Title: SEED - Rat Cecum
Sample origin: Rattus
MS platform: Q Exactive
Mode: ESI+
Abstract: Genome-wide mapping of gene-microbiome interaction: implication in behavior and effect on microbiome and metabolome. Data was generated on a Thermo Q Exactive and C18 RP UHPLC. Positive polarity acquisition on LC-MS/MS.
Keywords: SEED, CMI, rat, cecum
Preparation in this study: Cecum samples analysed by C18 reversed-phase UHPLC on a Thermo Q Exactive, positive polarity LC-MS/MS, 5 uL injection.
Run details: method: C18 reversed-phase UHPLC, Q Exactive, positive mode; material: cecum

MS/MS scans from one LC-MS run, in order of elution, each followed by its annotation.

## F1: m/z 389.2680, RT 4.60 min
95.0854 | 21 <C7H11+>
245.1535 | 25 <C16H21O2+>
253.1582 | 20
271.1686 | 23 <C18H23O2+>
317.2255 | 35 <C24H29+ (H8O4 lost)>
335.2361 | 88 <C24H31O+ (3 H2O lost)>
353.2473 | 100 <C24H33O2+ (2 H2O lost)>
354.2505 | 19
371.2575 | 50 <C24H35O3+ (H2O lost)>
389.2689 | 35 <precursor>
What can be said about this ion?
Composition C24H37O4+; not identified further. Likely class: Steroids and steroid derivatives. (p = 1.00)

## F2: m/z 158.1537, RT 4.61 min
57.0703 | 11 <C4H9+>
102.0913 | 45 <C5H12NO+ (C4H8 lost)>
103.0946 | 1
116.1069 | 1
117.0698 | 1
125.0021 | 1
131.0855 | 2
144.0930 | 1
158.1539 | 100 <precursor>
Identity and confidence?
C9H20NO+; most likely C9H19NO as [M+H]+. No structure assigned. (p = 0.98)

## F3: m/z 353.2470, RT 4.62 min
143.0853 | 23 <C11H11+>
225.1636 | 18 <C17H21+>
235.1478 | 46 <C18H19+>
245.1531 | 16 <C16H21O2+>
253.1583 | 39 <C18H21O+>
271.1688 | 50 <C18H23O2+ (C6H10 lost)>
297.1843 | 21 <C20H25O2+ (C4H8 lost)>
317.2258 | 28 <C24H29+ (2 H2O lost)>
335.2363 | 42 <C24H31O+ (H2O lost)>
353.2473 | 100 <precursor>
What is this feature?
Composition C24H33O2+; not identified further. Likely class: Steroids and steroid derivatives. (p = 0.99)

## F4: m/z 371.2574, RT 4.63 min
157.1009 | 12 <C12H13+>
197.1322 | 14 <C15H17+>
211.1485 | 15 <C16H19+>
227.1428 | 12 <C16H19O+>
243.1382 | 11 <C16H19O2+>
317.2265 | 17 <C24H29+ (3 H2O lost)>
335.2375 | 53 <C24H31O+ (2 H2O lost)>
353.2474 | 100 <C24H33O2+ (H2O lost)>
354.2503 | 11
371.2580 | 96 <precursor>
Identity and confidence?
Composition C24H35O3+; not identified further. Likely class: Steroids and steroid derivatives. (p = 1.00)

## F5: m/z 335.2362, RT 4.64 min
209.1325 | 59 <C16H17+>
223.1471 | 5 <C17H19+>
225.1637 | 5 <C17H21+>
227.1428 | 34 <C16H19O+>
235.1472 | 18 <C18H19+>
253.1583 | 14 <C18H21O+ (C6H10 lost)>
261.1636 | 8 <C20H21+ (C4H10O lost)>
317.2257 | 51 <C24H29+ (H2O lost)>
318.2285 | 8
335.2367 | 100 <precursor>
What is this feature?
Best ion formula, uncertain: C24H31O+. Possibly formed in the source. (p = 0.85)

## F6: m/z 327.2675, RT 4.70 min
56.9654 | 17
95.0859 | 14 <C7H11+>
121.1013 | 14 <C9H13+>
135.1172 | 16 <C10H15+>
147.1172 | 16 <C11H15+>
161.1330 | 16 <C12H17+>
199.1487 | 15 <C15H19+>
213.1648 | 15
309.2564 | 61 <C23H33+ (H2O lost)>
327.2675 | 100 <precursor>
What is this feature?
Composition C23H35O+; not identified further. Likely class: Steroids and steroid derivatives. (p = 0.99).
Ranked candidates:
- C#CC(C)C1CCC2C3CC=C4CC(O)CCC4(C)C3CCC12C as [M+H]+ 11%
- C=C1C=CCC23CCC4C(CCC5CC(O)CCC54C)C2CCC13 as [M+H]+ 4%
- CC12CCC(O)CC1=CCC1C2CCC2(C)C(CCCC=O)CCC12 as [M+H-H2O]+ 3%
- something else 82%

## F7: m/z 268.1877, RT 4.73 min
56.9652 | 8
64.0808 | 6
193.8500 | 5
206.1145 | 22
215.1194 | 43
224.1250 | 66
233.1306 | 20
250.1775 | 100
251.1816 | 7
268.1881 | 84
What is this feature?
No annotation.

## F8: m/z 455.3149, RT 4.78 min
97.0649 | 98 <C6H9O+>
119.0854 | 47 <C9H11+>
133.1010 | 43 <C10H13+>
145.1008 | 39 <C11H13+>
159.1171 | 79 <C12H15+>
161.1326 | 40 <C12H17+>
173.1323 | 51 <C13H17+>
199.1483 | 53 <C15H19+>
437.3025 | 43
455.3132 | 100 <precursor>
What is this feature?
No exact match. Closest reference: enoxolone, CC1(C(=O)O)CCC2(C)CCC3(C)C(=CC(=O)C4C5(C)CCC(O)C(C)(C)C5CCC43C)C2C1 ([M+H-H2O]+ 453.3363), shifted by +1.9793 (+O -CH2). That gives C29H43O4+. The scaffold is a hypothesis.

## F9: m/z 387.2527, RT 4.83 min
119.0854 | 9 <C9H11+>
133.1013 | 10 <C10H13+>
145.1008 | 10 <C11H13+>
147.1163 | 12 <C11H15+>
175.1119 | 15 <C12H15O+>
187.1106 | 11 <C13H15O+>
341.2482 | 27 <C23H33O2+ (CH2O2 lost)>
351.2358 | 10
369.2424 | 52 <C24H33O3+ (H2O lost)>
387.2521 | 100 <precursor>
Best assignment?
Composition C24H35O4+; not identified further. Likely class: Steroids and steroid derivatives. (p = 0.99)

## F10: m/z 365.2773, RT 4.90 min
126.0524 | 65 <C4H9NNaO2+>
240.2315 | 34 <C15H30NO+>
241.2332 | 3
262.2136 | 52 <C15H29NNaO+>
307.1809 | 3
307.2712 | 69 <C17H36N2NaO+ (C2H2O2 lost)>
308.2759 | 4
365.2767 | 100 <precursor>
What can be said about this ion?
[M+Na]+ of C19H38N2O3: Lauramidopropyl betaine, CCCCCCCCCCCC(=O)NCCC[N+](C)(C)CC(=O)[O-], or an isomer much like it. Likely class: Carboxylic acids and derivatives. (p = 0.94).
Ranked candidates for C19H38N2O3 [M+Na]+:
- Lauramidopropyl betaine, CCCCCCCCCCCC(=O)NCCC[N+](C)(C)CC(=O)[O-] 94%
- something else 6%

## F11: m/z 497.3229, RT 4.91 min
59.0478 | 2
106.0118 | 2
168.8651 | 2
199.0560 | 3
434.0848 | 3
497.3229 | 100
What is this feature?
No annotation.

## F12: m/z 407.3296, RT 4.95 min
95.0857 | 30 <C7H11+>
107.0854 | 26 <C8H11+>
119.0856 | 22 <C9H11+>
133.1010 | 14 <C10H13+>
159.1163 | 23 <C12H15+>
173.1323 | 25 <C13H17+>
187.1479 | 25 <C14H19+>
189.1632 | 33 <C14H21+>
201.1632 | 14 <C15H21+>
407.3305 | 100 <precursor>
Identity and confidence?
Composition C29H43O+; not identified further. Likely class: Prenol lipids. (p = 0.94)

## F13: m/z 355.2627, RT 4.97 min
105.0698 | 7 <C8H9+>
107.0854 | 8 <C8H11+>
119.0853 | 7 <C9H11+>
133.1010 | 7 <C10H13+>
145.1011 | 9 <C11H13+>
159.1167 | 10 <C12H15+>
199.1480 | 7 <C15H19+>
213.1636 | 11 <C16H21+>
245.1533 | 8 <C16H21O2+>
355.2629 | 100 <precursor>
What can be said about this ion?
Composition C24H35O2+; not identified further. Likely class: Steroids and steroid derivatives. Possibly formed in the source. (p = 1.00)

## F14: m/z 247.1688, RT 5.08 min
95.0857 | 24 <C7H11+>
105.0696 | 35 <C8H9+>
119.0854 | 37 <C9H11+>
133.1008 | 26 <C10H13+>
145.1010 | 21 <C11H13+>
147.1165 | 40 <C11H15+>
187.1478 | 61 <C14H19+ (C2H4O2 lost)>
211.1483 | 26 <C16H19+ (2 H2O lost)>
229.1585 | 21 <C16H21O+ (H2O lost)>
247.1689 | 100 <precursor>
Annotation?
Composition C16H23O2+; not identified further. (p = 1.00)

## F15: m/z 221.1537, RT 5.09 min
81.0700 | 15 <C6H9+>
93.0698 | 15 <C7H9+>
105.0698 | 18 <C8H9+>
107.0854 | 36 <C8H11+>
119.0854 | 19 <C9H11+>
159.1169 | 16 <C12H15+ (C2H6O2 lost)>
161.1324 | 100 <C12H17+ (C2H4O2 lost)>
185.1322 | 19 <C14H17+ (2 H2O lost)>
203.1429 | 29 <C14H19O+ (H2O lost)>
221.1536 | 50 <precursor>
What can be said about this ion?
Composition C14H21O2+; not identified further. (p = 1.00)

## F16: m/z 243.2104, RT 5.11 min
81.0699 | 12 <C6H9+>
95.0855 | 15 <C7H11+>
109.1009 | 11 <C8H13+>
133.1009 | 9 <C10H13+>
135.1166 | 15 <C10H15+>
147.1166 | 17 <C11H15+ (C7H12 lost)>
149.1323 | 11 <C11H17+ (C7H10 lost)>
161.1324 | 12 <C12H17+ (C6H10 lost)>
187.1479 | 13 <C14H19+ (C4H8 lost)>
243.2103 | 100 <precursor>
Which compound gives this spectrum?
Composition C18H27+; not identified further. (p = 1.00)

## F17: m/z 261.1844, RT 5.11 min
95.0856 | 22 <C7H11+>
105.0697 | 32 <C8H9+>
107.0855 | 19 <C8H11+>
119.0854 | 36 <C9H11+>
133.1012 | 31 <C10H13+>
147.1165 | 32 <C11H15+>
161.1323 | 26 <C12H17+>
201.1633 | 35 <C15H21+ (C2H4O2 lost)>
243.1738 | 20 <C17H23O+ (H2O lost)>
261.1843 | 100 <precursor>
What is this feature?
Composition C17H25O2+; not identified further. (p = 1.00)

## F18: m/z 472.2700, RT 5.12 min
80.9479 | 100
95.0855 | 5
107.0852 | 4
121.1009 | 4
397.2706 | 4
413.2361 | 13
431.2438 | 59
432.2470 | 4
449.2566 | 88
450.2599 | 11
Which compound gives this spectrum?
Not annotated.

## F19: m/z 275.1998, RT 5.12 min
81.0699 | 14 <C6H9+>
95.0854 | 28 <C7H11+>
107.0854 | 17 <C8H11+>
119.0854 | 20 <C9H11+>
133.1010 | 28 <C10H13+>
135.1166 | 26 <C10H15+>
147.1166 | 22 <C11H15+>
161.1324 | 20 <C12H17+>
175.1480 | 15 <C13H19+>
275.2000 | 100 <precursor>
Which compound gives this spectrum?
Composition C18H27O2+; not identified further. (p = 1.00)

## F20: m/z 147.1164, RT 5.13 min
64.9276 | 5
67.0545 | 5 <C5H7+ (C6H8 lost)>
91.0542 | 25 <C7H7+ (C4H8 lost)>
93.0700 | 4 <C7H9+ (C4H6 lost)>
105.0698 | 62 <C8H9+ (C3H6 lost)>
106.0729 | 4
119.0855 | 49 <C9H11+ (C2H4 lost)>
123.9642 | 24
124.0148 | 11
147.1167 | 100 <precursor>
Best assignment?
Composition C11H15+; not identified further. (p = 1.00)
